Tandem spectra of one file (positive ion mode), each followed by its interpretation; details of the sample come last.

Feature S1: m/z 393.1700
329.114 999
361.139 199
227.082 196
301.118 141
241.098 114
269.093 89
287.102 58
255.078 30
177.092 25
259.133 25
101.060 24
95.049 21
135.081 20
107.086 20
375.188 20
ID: Not annotated. Observed at 6.3 min.

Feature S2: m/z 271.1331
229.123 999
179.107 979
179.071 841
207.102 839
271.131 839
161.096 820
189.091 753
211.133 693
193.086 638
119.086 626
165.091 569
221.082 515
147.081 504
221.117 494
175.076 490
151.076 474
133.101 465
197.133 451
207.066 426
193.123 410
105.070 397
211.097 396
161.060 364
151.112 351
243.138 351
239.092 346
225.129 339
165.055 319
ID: No confident match or formula. Observed at 6.2 min.

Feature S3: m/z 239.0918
239.092 999 C12H15O5+ precursor
179.107 438
207.102 407
179.071 353 C10H11O3+ loss of C2H4O2
161.096 301 C11H13O+ loss of CH2O4
221.154 281
151.076 277 C9H11O2+ loss of C3H4O3
211.097 274 C11H15O4+ loss of CO
139.076 209 C8H11O2+ loss of C4H4O3
109.101 199 C8H13+ loss of C4H2O5
123.044 196 C7H7O2+ loss of C5H8O3
137.060 186 C8H9O2+ loss of C4H6O3
133.101 177 C10H13+ loss of C2H2O5
151.112 176 C10H15O+ loss of C2O4
119.086 175 C9H11+ loss of C3H4O5
165.091 162 C10H13O2+ loss of C2H2O3
107.086 159 C8H11+ loss of C4H4O5
105.070 151 C8H9+ loss of C4H6O5
109.065 150 C7H9O+ loss of C5H6O4
147.081 147 C10H11O+ loss of C2H4O4
137.096 139 C9H13O+ loss of C3H2O4
221.117 134
91.054 132 C7H7+ loss of C5H8O5
123.081 127 C8H11O+ loss of C4H4O4
95.086 120 C7H11+ loss of C5H4O5
135.081 118 C9H11O+ loss of C3H4O4
203.144 118
207.066 117 C11H11O4+ loss of CH4O
ID: The ion is C12H15O5+. Estimated probability 1.00. Observed at 6.4 min.

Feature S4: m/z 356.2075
271.133 999 C17H19O3+ loss of CH11NO3
243.138 708 C16H19O2+ loss of C2H11NO4
321.170 685 C18H25O5+ loss of H2O + NH3
303.159 510 C18H23O4+ loss of 2 H2O + NH3
253.123 370 C17H17O2+ loss of CH13NO4
225.128 352 C16H17O+ loss of C2H13NO5
289.143 237 C17H21O4+ loss of CH9NO2
229.123 224 C15H17O2+ loss of C3H13NO4
215.143 221 C15H19O+ loss of C3H11NO5
285.149 214 C18H21O3+ loss of H9NO3
197.133 165 C15H17+ loss of C3H13NO6
275.164 133 C17H23O3+ loss of CH7NO3
161.096 110 C11H13O+ loss of C7H17NO5
207.117 98 C16H15+ loss of C2H15NO6
119.086 95 C9H11+
257.154 88 C17H21O2+ loss of CH9NO4
261.149 88 C16H21O3+ loss of C2H9NO3
183.117 85 C14H15+ loss of C4H15NO6
211.112 69 C15H15O+ loss of C3H15NO5
235.112 66
227.107 56 C15H15O2+ loss of C3H15NO4
211.076 55
155.086 53 C12H11+
201.091 49
173.096 49 C12H13O+ loss of C6H17NO5
133.101 45 C10H13+
201.128 45
293.175 44 C17H25O4+ loss of CH5NO2
ID: The ion is C18H30NO6+. Estimated probability 1.00. Observed at 6.2 min.

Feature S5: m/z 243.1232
137.060 999 C8H9O2+ loss of C4H10O3
211.097 465 C11H15O4+ loss of CH4O
165.091 321 C10H13O2+ loss of C2H6O3
151.076 300 C9H11O2+ loss of C3H8O3
169.086 291 C9H13O3+ loss of C3H6O2
123.081 282 C8H11O+ loss of C4H8O4
179.071 268 C10H11O3+ loss of C2H8O2
183.102 252 C10H15O3+ loss of C2H4O2
109.065 229 C7H9O+ loss of C5H10O4
105.070 213 C8H9+ loss of C4H10O5
193.086 176 C11H13O3+ loss of CH6O2
193.123 149
197.118 140 C11H17O3+ loss of CH2O2
127.076 125 C7H11O2+ loss of C5H8O3
147.117 121 C11H15+ loss of CH4O5
197.081 115 C10H13O4+ loss of C2H6O
95.086 112 C7H11+ loss of C5H8O5
133.065 108 C9H9O+ loss of C3H10O4
119.086 106 C9H11+ loss of C3H8O5
225.112 104 C12H17O4+ loss of H2O
165.128 104 C11H17O+ loss of CH2O4
107.086 99 C8H11+ loss of C4H8O5
93.070 95 C7H9+ loss of C5H10O5
137.096 94 C9H13O+ loss of C3H6O4
175.112 91
95.049 90 C6H7O+ loss of C6H12O4
147.081 87 C10H11O+ loss of C2H8O4
133.102 76 C10H13+ loss of C2H6O5
ID: Ion C12H19O5+, likely [M+H]+ of C12H18O5; structure open. Estimated probability 0.91. Observed at 6.1 min.

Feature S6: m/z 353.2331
299.201 999 C20H27O2+ loss of 3 H2O
185.133 868 C14H17+ loss of C6H16O5
145.101 752 C11H13+
107.086 651 C8H11+
317.212 651 C20H29O3+ loss of 2 H2O
159.117 594 C12H15+ loss of C8H18O5
133.101 568 C10H13+
109.101 559 C8H13+
157.101 559 C12H13+ loss of C8H20O5
127.112 552 C8H15O+
119.086 533 C9H11+
243.138 509
271.206 502 C19H27O+ loss of CH6O4
95.086 496 C7H11+
173.096 469 C12H13O+ loss of C8H20O4
187.148 463 C14H19+ loss of C6H14O5
257.154 432 C17H21O2+ loss of C3H12O3
121.101 412 C9H13+
171.117 398 C13H15+ loss of C7H18O5
105.070 390 C8H9+
247.170 388 C16H23O2+ loss of C4H10O3
173.133 388 C13H17+ loss of C7H16O5
199.148 384
191.107 379 C12H15O2+ loss of C8H18O3
131.086 374 C10H11+
93.070 372 C7H9+
231.138 369
213.128 365
ID: The ion is C20H33O5+. Estimated probability 1.00. Observed at 6.5 min.

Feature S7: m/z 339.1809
271.133 999 C17H19O3+ loss of CH8O3
243.138 895 C16H19O2+ loss of C2H8O4
289.144 824 C17H21O4+ loss of CH6O2
145.101 661 C11H13+ loss of C7H14O6
225.128 625 C16H17O+ loss of C2H10O5
321.170 526 C18H25O5+ loss of H2O
261.149 494 C16H21O3+ loss of C2H6O3
197.133 472 C15H17+ loss of C3H10O6
129.018 471 C5H5O4+
229.123 449 C15H17O2+ loss of C3H10O4
253.123 432 C17H17O2+ loss of CH10O4
215.143 423 C15H19O+ loss of C3H8O5
173.097 422 C12H13O+ loss of C6H14O5
157.101 420 C12H13+ loss of C6H14O6
339.179 416 C18H27O6+ precursor
131.086 400 C10H11+
107.086 392 C8H11+
183.117 377 C14H15+ loss of C4H12O6
303.159 376 C18H23O4+ loss of 2 H2O
215.108 367
187.112 365 C13H15O+ loss of C5H12O5
161.096 349 C11H13O+ loss of C7H14O5
247.133 346 C15H19O3+ loss of C3H8O3
201.128 340 C14H17O+ loss of C4H10O5
159.081 339 C11H11O+ loss of C7H16O5
109.065 334 C7H9O+
159.117 334 C12H15+ loss of C6H12O6
143.086 324 C11H11+ loss of C7H16O6
ID: The ion is C18H27O6+. Estimated probability 1.00. Observed at 6.3 min.

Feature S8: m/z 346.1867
314.160 999 C15H24NO6+ loss of CH4O
148.097 907
116.071 343
101.060 327 C5H9O2+
88.076 317
297.133 187 C15H21O6+ loss of CH7NO
279.123 159 C15H19O5+ loss of CH9NO2
109.065 153 C7H9O+
265.144 152 C15H21O4+ loss of CH7NO3
139.076 122 C8H11O2+
239.092 116
191.107 113
129.055 109 C6H9O3+
154.087 92 C8H12NO2+ loss of C8H16O5
286.165 91 C14H24NO5+ loss of C2H4O2
219.102 86 C13H15O3+ loss of C3H13NO4
233.118 79 C14H17O3+ loss of C2H11NO4
293.138 78 C16H21O5+ loss of 2 H2O + NH3
251.128 74 C14H19O4+ loss of C2H9NO3
201.091 68 C13H13O2+ loss of C3H15NO5
218.139 66 C10H20NO4+ loss of C6H8O3
261.112 66 C15H17O4+ loss of CH11NO3
157.074 66
135.081 64 C9H11O+
247.097 62 C14H15O4+ loss of C2H13NO3
311.149 61 C16H23O6+ loss of H2O + NH3
286.127 58
173.096 54 C12H13O+ loss of C4H15NO6
ID: The ion is C16H28NO7+. Estimated probability 1.00. Observed at 6.4 min.

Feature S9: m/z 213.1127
153.091 999 C9H13O2+ loss of C2H4O2
135.081 826 C9H11O+ loss of C2H6O3
163.076 814 C10H11O2+ loss of CH6O2
155.070 790 C8H11O3+ loss of C3H6O
111.081 690 C7H11O+ loss of C4H6O3
93.070 664 C7H9+ loss of C4H8O4
181.086 611 C10H13O3+ loss of CH4O
107.086 552 C8H11+ loss of C3H6O4
199.097 534 C10H15O4+ loss of CH2
121.101 459 C9H13+ loss of C2H4O4
109.065 436 C7H9O+ loss of C4H8O3
139.076 361 C8H11O2+ loss of C3H6O2
121.065 303 C8H9O+ loss of C3H8O3
171.102 296 C9H15O3+ loss of C2H2O
95.049 283 C6H7O+ loss of C5H10O3
125.096 283 C8H13O+ loss of C3H4O3
127.076 282 C7H11O2+ loss of C4H6O2
135.117 240 C10H15+ loss of CH2O4
97.065 161 C6H9O+ loss of C5H8O3
95.086 160 C7H11+ loss of C4H6O4
139.112 157 C9H15O+ loss of C2H2O3
153.055 155 C8H9O3+ loss of C3H8O
137.096 155 C9H13O+ loss of C2H4O3
195.102 153 C11H15O3+ loss of H2O
83.086 150 C6H11+ loss of C5H6O4
91.054 143 C7H7+ loss of C4H10O4
139.039 140 C7H7O3+ loss of C4H10O
79.055 140 C6H7+ loss of C5H10O4
ID: The ion is C11H17O4+. Estimated probability 1.00. Observed at 6.5 min.

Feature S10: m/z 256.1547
239.128 999 C13H19O4+ loss of NH3
221.118 464 C13H17O3+ loss of H2O + NH3
125.096 452 C8H13O+ loss of C5H9NO3
137.096 390 C9H13O+ loss of C4H9NO3
179.107 294 C11H15O2+ loss of C2H7NO2
85.029 246 C4H5O2+ loss of C9H17NO2
197.117 209 C11H17O3+ loss of C2H5NO
163.076 165 C10H11O2+ loss of C3H11NO2
161.096 152 C11H13O+ loss of C2H9NO3
95.086 150 C7H11+ loss of C6H11NO4
139.075 147 C8H11O2+ loss of C5H11NO2
97.065 136 C6H9O+ loss of C7H13NO3
107.086 134 C8H11+ loss of C5H11NO4
203.107 118 C13H15O2+ loss of 2 H2O + NH3
155.107 114 C9H15O2+ loss of C4H7NO2
153.091 113 C9H13O2+ loss of C4H9NO2
181.086 92 C10H13O3+ loss of C3H9NO
121.065 79 C8H9O+ loss of C5H13NO3
113.096 60 C7H13O+ loss of C6H9NO3
193.123 55 C12H17O2+ loss of CH5NO2
109.065 55 C7H9O+ loss of C6H13NO3
151.112 47 C10H15O+ loss of C3H7NO3
111.044 45 C6H7O2+ loss of C7H15NO2
135.081 39
93.070 39
224.100 38
109.101 35
83.049 35
ID: The ion is C13H22NO4+. Estimated probability 1.00. Observed at 6.1 min.

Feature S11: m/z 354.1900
119.086 999 C9H11+
241.123 876 C16H17O2+ loss of C2H11NO4
319.155 705 C18H23O5+ loss of H2O + NH3
101.060 654 C5H9O2+
195.117 597 C15H15+ loss of C3H13NO6
337.165 588 C18H25O6+ loss of NH3
223.113 514 C16H15O+ loss of C2H13NO5
213.128 490 C15H17O+ loss of C3H11NO5
259.133 473 C16H19O3+ loss of C2H9NO3
354.195 419 C18H28NO6+ precursor
269.118 401 C17H17O3+ loss of CH11NO3
287.128 400 C17H19O4+ loss of CH9NO2
273.149 382 C17H21O3+ loss of CH7NO3
197.133 381 C15H17+ loss of C3H11NO6
251.107 378 C17H15O2+ loss of CH13NO4
301.144 355 C18H21O4+ loss of 2 H2O + NH3
291.160 322 C17H23O4+ loss of CH5NO2
157.102 318 C12H13+ loss of C6H15NO6
199.112 318
163.076 306 C10H11O2+ loss of C8H17NO4
171.117 272 C13H15+ loss of C5H13NO6
227.107 271 C15H15O2+ loss of C3H13NO4
305.139 270 C17H21O5+ loss of CH7NO
181.102 264 C14H13+ loss of C4H15NO6
121.101 253 C9H13+
183.117 243 C14H15+ loss of C4H13NO6
107.086 242 C8H11+
255.138 239 C17H19O2+ loss of CH9NO4
ID: Ion C18H28NO6+, likely [M+NH4]+ of C18H24O6; structure open. Estimated probability 0.97. Observed at 6.4 min.

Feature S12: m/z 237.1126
177.091 999 C11H13O2+ loss of C2H4O2
205.086 432 C12H13O3+ loss of CH4O
131.086 397 C10H11+ loss of C3H6O4
209.118 381 C12H17O3+ loss of CO
191.107 376 C12H15O2+ loss of CH2O2
149.096 352 C10H13O+ loss of C3H4O3
159.117 334 C12H15+ loss of CH2O4
159.081 329 C11H11O+ loss of C2H6O3
163.076 304 C10H11O2+ loss of C3H6O2
219.138 283
117.070 237 C9H9+ loss of C4H8O4
135.081 223 C9H11O+ loss of C4H6O3
177.127 197
237.113 175 C13H17O4+ precursor
181.086 147 C10H13O3+ loss of C3H4O
161.096 136 C11H13O+ loss of C2H4O3
119.086 136 C9H11+ loss of C4H6O4
107.086 120 C8H11+ loss of C5H6O4
133.101 104 C10H13+ loss of C3H4O4
121.065 98 C8H9O+ loss of C5H8O3
105.070 96 C8H9+ loss of C5H8O4
93.070 90 C7H9+ loss of C6H8O4
121.101 88 C9H13+ loss of C4H4O4
205.122 84
137.060 84 C8H9O2+ loss of C5H8O2
201.128 73
187.076 69 C12H11O2+ loss of CH6O2
109.065 69 C7H9O+ loss of C6H8O3
ID: The ion is C13H17O4+. Estimated probability 1.00. Observed at 6.4 min.

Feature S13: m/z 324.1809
289.144 999 C17H21O4+ loss of H2O + NH3
271.133 617 C17H19O3+ loss of 2 H2O + NH3
324.181 542 C17H26NO5+ precursor
210.113 427 C11H16NO3+ loss of C6H10O2
101.060 240 C5H9O2+
307.155 205 C17H23O5+ loss of NH3
243.139 174 C16H19O2+ loss of CH7NO3
171.081 171 C12H11O+ loss of C5H15NO4
274.152 163
103.054 143 C8H7+
163.075 136 C10H11O2+ loss of C7H15NO3
147.081 132 C10H11O+ loss of C7H15NO4
121.065 126 C8H9O+
159.080 123 C11H11O+ loss of C6H15NO4
225.128 117 C16H17O+ loss of CH9NO4
306.176 116
143.086 115 C11H11+ loss of C6H15NO5
131.049 112 C9H7O+ loss of C8H19NO4
185.096 111
306.100 108
292.121 108
177.091 107 C11H13O2+ loss of C6H13NO3
149.060 104 C9H9O2+ loss of C8H17NO3
285.010 104
199.112 94 C14H15O+ loss of C3H11NO4
161.096 92 C11H13O+ loss of C6H13NO4
115.075 91 C6H11O2+
135.081 91 C9H11O+ loss of C8H15NO4
ID: The ion is C17H26NO5+. Estimated probability 1.00. Observed at 6.2 min.

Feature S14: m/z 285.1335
207.102 999 C12H15O3+ loss of C2H6O3
235.097 697 C13H15O4+ loss of CH6O2
253.107 682 C13H17O5+ loss of CH4O
189.091 450 C12H13O2+ loss of C2H8O4
129.091 405 C7H13O2+ loss of C7H8O4
285.134 331 C14H21O6+ precursor
193.086 321 C11H13O3+ loss of C3H8O3
239.128 276 C13H19O4+ loss of CH2O2
175.076 226 C11H11O2+ loss of C3H10O4
217.087 216 C13H13O3+ loss of CH8O3
147.081 208 C10H11O+ loss of C4H10O5
165.091 206 C10H13O2+ loss of C4H8O4
97.065 196 C6H9O+ loss of C8H12O5
267.123 185 C14H19O5+ loss of H2O
225.112 166 C12H17O4+ loss of C2H4O2
267.160 158
161.096 149 C11H13O+ loss of C3H8O5
137.023 147 C7H5O3+ loss of C7H16O3
119.086 133 C9H11+ loss of C5H10O6
123.081 127 C8H11O+ loss of C6H10O5
105.070 126 C8H9+ loss of C6H12O6
181.086 125 C10H13O3+ loss of C4H8O3
133.101 115 C10H13+ loss of C4H8O6
249.149 111
151.076 111 C9H11O2+ loss of C5H10O4
179.107 107 C11H15O2+ loss of C3H6O4
199.076 107 C13H11O2+ loss of CH10O4
157.086 106 C8H13O3+ loss of C6H8O3
ID: Ion C14H21O6+, likely [M+H]+ of C14H20O6; structure open. Estimated probability 0.88. Observed at 6.2 min.

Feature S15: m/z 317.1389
257.118 999 C16H17O3+ loss of C2H4O2
211.112 549 C15H15O+ loss of C3H6O4
239.107 477 C16H15O2+ loss of C2H6O3
243.102 470 C15H15O3+ loss of C3H6O2
285.112 301 C17H17O4+ loss of CH4O
229.123 287 C15H17O2+ loss of C3H4O3
267.102 271 C17H15O3+ loss of CH6O2
197.096 217 C14H13O+ loss of C4H8O4
317.140 210 C18H21O5+ precursor
215.107 206 C14H15O2+ loss of C4H6O3
191.071 203 C11H11O3+ loss of C7H10O2
225.092 192 C15H13O2+ loss of C3H8O3
213.128 188 C15H17O+ loss of C3H4O4
195.117 149 C15H15+ loss of C3H6O5
183.117 145 C14H15+ loss of C4H6O5
157.102 129 C12H13+ loss of C6H8O5
223.097 118 C12H15O4+ loss of C6H6O
185.096 101 C13H13O+ loss of C5H8O4
198.104 99
193.101 95 C15H13+ loss of C3H8O5
169.101 92 C13H13+ loss of C5H8O5
201.128 84 C14H17O+ loss of C4H4O4
172.089 83
143.086 82 C11H11+ loss of C7H10O5
196.089 78
173.096 76 C12H13O+ loss of C6H8O4
187.112 75 C13H15O+ loss of C5H6O4
180.094 74
ID: The ion is C18H21O5+. Estimated probability 1.00. Observed at 6.1 min.

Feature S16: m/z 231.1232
139.076 999 C8H11O2+ loss of C3H8O3
167.071 560 C9H11O3+ loss of C2H8O2
171.102 550 C9H15O3+ loss of C2H4O2
111.081 421 C7H11O+ loss of C4H8O4
93.070 252 C7H9+ loss of C4H10O5
121.101 201 C9H13+ loss of C2H6O5
83.086 139 C6H11+ loss of C5H8O5
157.086 129 C8H13O3+ loss of C3H6O2
171.044 126
121.065 122 C8H9O+ loss of C3H10O4
135.117 118 C10H15+ loss of CH4O5
143.107 107 C8H15O2+ loss of C3H4O3
139.112 85 C9H15O+ loss of C2H4O4
129.018 82 C5H5O4+ loss of C6H14O
97.065 78 C6H9O+ loss of C5H10O4
95.086 74 C7H11+ loss of C4H8O5
153.091 71 C9H13O2+ loss of C2H6O3
157.101 71
199.097 51 C10H15O4+ loss of CH4O
163.112 50
107.086 45 C8H11+ loss of C3H8O5
213.148 44
185.132 43
99.081 41 C6H11O+ loss of C5H8O4
109.101 40 C8H13+ loss of C3H6O5
149.060 40
195.138 35
185.081 34
ID: Ion C11H19O5+, likely [M+H]+ of C11H18O5; structure open. Estimated probability 0.93. Observed at 6.2 min.
Structure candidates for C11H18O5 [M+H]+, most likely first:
dimethyl 4-oxononanedioate, COC(=O)CCCCC(=O)CCC(=O)OC 0.17
other 0.83

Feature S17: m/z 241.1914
116.107 999 C6H14NO+ loss of C7H11NO
163.076 484
98.097 363 C6H12N+ loss of C7H13NO2
135.081 265
167.070 205
241.189 159 C13H25N2O2+ precursor
107.086 133 C8H11+ loss of C5H14N2O2
191.070 89
81.070 71 C6H9+ loss of C7H16N2O2
223.097 69
139.075 65 C8H11O2+ loss of C5H14N2
181.086 57
209.081 54
123.117 35
147.081 24
149.060 23
111.081 23
121.065 21
ID: Ion C13H25N2O2+, likely [M+H]+ of C13H24N2O2; structure open. Estimated probability 0.90. Observed at 6.2 min.

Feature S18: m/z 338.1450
129.018 999 C5H5O4+
185.081 759 C9H13O4+ loss of C4H11NO5
203.092 133 C9H15O5+ loss of C4H9NO4
111.008 62 C5H3O3+
201.040 38
275.112 25
91.039 24
147.029 23
157.013 21
ID: Ion C13H24NO9+, likely [M+NH4]+ of C13H20O9; structure open. Class: Carboxylic acids and derivatives. Estimated probability 0.99. Observed at 6.2 min.
Structure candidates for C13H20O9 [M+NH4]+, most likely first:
CCCCOC(=O)CC(O)(CC(=O)OC(C)C(=O)O)C(=O)O (in silico) 0.10
CCOC(=O)CC(O)(CC(=O)OCC(=O)OC)C(=O)OCC 0.04
other 0.86

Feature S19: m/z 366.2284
366.228 999 C20H32NO5+ precursor
348.218 440 C20H30NO4+ loss of H2O
334.202 294 C19H28NO4+ loss of CH4O
316.191 190 C19H26NO3+ loss of CH6O2
95.086 166 C7H11+
330.207 81 C20H28NO3+ loss of 2 H2O
220.134 79 C13H18NO2+ loss of C7H14O3
298.180 64 C19H24NO2+ loss of CH8O3
274.144 62
288.196 58 C18H26NO2+ loss of C2H6O3
254.139 56 C13H20NO4+ loss of C7H12O
145.101 56 C11H13+
140.071 53 C7H10NO2+
227.144 53
107.086 52 C8H11+
133.101 48 C10H13+
187.148 48 C14H19+ loss of C6H13NO5
159.117 46 C12H15+
119.086 46 C9H11+
115.075 43 C6H11O2+
185.133 43 C14H17+ loss of C6H15NO5
229.159 39 C16H21O+ loss of C4H11NO4
320.222 38 C19H30NO3+ loss of CH2O2
121.101 37 C9H13+
288.159 37 C17H22NO3+ loss of C3H10O2
260.128 36
199.148 36 C15H19+ loss of C5H13NO5
238.144 36 C13H20NO3+ loss of C7H12O2
ID: The ion is C20H32NO5+. Estimated probability 1.00. Observed at 6.4 min.

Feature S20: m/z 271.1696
271.170 999 C18H23O2+ precursor
197.133 791 C15H17+ loss of C3H6O2
239.145 495
169.101 312 C13H13+ loss of C5H10O2
143.086 284 C11H11+ loss of C7H12O2
157.101 264 C12H13+ loss of C6H10O2
211.149 246 C16H19+ loss of C2H4O2
221.134 235 C17H17+ loss of CH6O2
115.076 200 C6H11O2+ loss of C12H12
155.086 164 C12H11+ loss of C6H12O2
195.117 143 C15H15+ loss of C3H8O2
161.096 129 C11H13O+ loss of C7H10O
119.086 128 C9H11+ loss of C9H12O2
193.123 117 C12H17O2+ loss of C6H6
129.055 116
183.117 116 C14H15+ loss of C4H8O2
207.102 114
151.076 112 C9H11O2+ loss of C9H12
239.092 112
133.101 110 C10H13+ loss of C8H10O2
179.107 107 C11H15O2+ loss of C7H8
227.119 101
206.109 96 C16H14+•
105.070 93 C8H9+ loss of C10H14O2
179.071 88
182.109 87 C14H14+•
165.091 74 C10H13O2+ loss of C8H10
83.049 73 C5H7O+ loss of C13H16O
ID: The ion is C18H23O2+. Estimated probability 1.00. Observed at 6.1 min.

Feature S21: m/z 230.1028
153.055 999 C8H9O3+ loss of C2H7NO2
148.034 345
181.050 308 C9H9O4+ loss of CH7NO
213.076 276 C10H13O5+ loss of NH3
120.089 217
85.065 192 C5H9O+ loss of C5H7NO4
166.095 181
138.100 164
111.044 150 C6H7O2+ loss of C4H9NO3
104.034 119
119.086 83 C9H11+ loss of CH5NO5
137.096 64 C9H13O+ loss of CH3NO4
148.084 59
135.081 58 C9H11O+ loss of CH5NO4
163.076 54
188.077 51
83.086 44 C6H11+ loss of C4H5NO5
195.102 40
127.033 38
127.112 35
165.091 34
121.028 33
198.121 30
213.113 30
91.054 24
109.102 24
147.043 24
110.105 23
ID: Ion C10H16NO5+, likely [M+NH4]+ of C10H12O5; structure open. Estimated probability 0.94. Observed at 6.4 min.
Structure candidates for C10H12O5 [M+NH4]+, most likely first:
methyl 2-[5-(2-methoxy-2-oxoethyl)furan-2-yl]acetate, COC(=O)Cc1ccc(CC(=O)OC)o1 0.17
dimethyl 2-(furan-2-yl)butanedioate, COC(=O)CC(C(=O)OC)c1ccco1 0.05
other 0.78

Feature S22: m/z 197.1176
137.096 999 C9H13O+ loss of C2H4O2
197.117 535 C11H17O3+ precursor
119.086 307 C9H11+ loss of C2H6O3
105.070 295 C8H9+ loss of C3H8O3
179.107 248 C11H15O2+ loss of H2O
147.081 214 C10H11O+ loss of CH6O2
165.091 211 C10H13O2+ loss of CH4O
123.081 181 C8H11O+ loss of C3H6O2
109.065 171 C7H9O+ loss of C4H8O2
95.086 135 C7H11+ loss of C4H6O3
109.101 94 C8H13+ loss of C3H4O3
93.070 80 C7H9+ loss of C4H8O3
137.060 77 C8H9O2+ loss of C3H8O
133.101 57 C10H13+ loss of CH2O2 + H2O
135.117 56
107.086 53 C8H11+ loss of C3H6O3
95.049 49 C6H7O+ loss of C5H10O2
121.065 47 C8H9O+ loss of C3H8O2
91.054 47 C7H7+ loss of C4H10O3
161.096 44 C11H13O+ loss of 2 H2O
123.044 38 C7H7O2+ loss of C4H10O
151.112 35 C10H15O+ loss of CH2O2
139.076 30
81.070 30 C6H9+ loss of C5H8O3
165.055 27
121.101 24 C9H13+ loss of C2H4O3
79.054 24 C6H7+ loss of C5H10O3
141.055 21 C7H9O3+ loss of C4H8
ID: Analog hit: Methyl jasmonate | CCC=CCC1C(=O)CCC1CC(=O)OC | [M+H]+ | delta -28.0313 | -C2H4. So [M+H]+ of C11H16O3. Treat the relationship as a lead only. Observed at 6.1 min.

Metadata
Source given for the study: environmental samples
Acquired on: Q Exactive
Sample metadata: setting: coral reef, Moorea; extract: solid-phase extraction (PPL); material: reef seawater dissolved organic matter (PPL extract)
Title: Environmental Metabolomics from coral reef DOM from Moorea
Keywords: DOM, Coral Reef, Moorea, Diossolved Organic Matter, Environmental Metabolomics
